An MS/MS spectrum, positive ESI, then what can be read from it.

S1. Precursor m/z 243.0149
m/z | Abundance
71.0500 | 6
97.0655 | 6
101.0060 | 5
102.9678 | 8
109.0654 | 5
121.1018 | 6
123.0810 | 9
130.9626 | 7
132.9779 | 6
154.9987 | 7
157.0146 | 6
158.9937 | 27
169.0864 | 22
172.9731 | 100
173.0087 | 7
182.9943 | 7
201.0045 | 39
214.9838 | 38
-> Composition C10H11O3S2+; not identified further. Another ion of the same compound would help confirm this. tR 9.9 min.
Fragment ions: 71.0500 C4H7O+; 97.0655 C6H9O+; 101.0060 C4H5OS+; 102.9678 C3H3S2+; 109.0654 C7H9O+; 123.0810 C8H11O+; 130.9626 C4H3OS2+; 132.9779 C4H5OS2+; 154.9987 C7H7S2+ (loss of C3H4O3); 157.0146 C7H9S2+ (loss of C3H2O3); 158.9937 C6H7OS2+ (loss of C4H4O2); 172.9731 C6H5O2S2+ (loss of C4H6O); 182.9943 C8H7OS2+ (loss of C2H4O2); 201.0045 C8H9O2S2+ (loss of C2H2O); 214.9838 C8H7O3S2+ (loss of C2H4)

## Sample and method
Source given for the study: environmental samples
Study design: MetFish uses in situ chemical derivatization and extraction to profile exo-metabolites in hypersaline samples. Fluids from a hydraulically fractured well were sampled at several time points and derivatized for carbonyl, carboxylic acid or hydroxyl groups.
Run details: material: fracking fluid; method: hydroxyl derivatization
Title: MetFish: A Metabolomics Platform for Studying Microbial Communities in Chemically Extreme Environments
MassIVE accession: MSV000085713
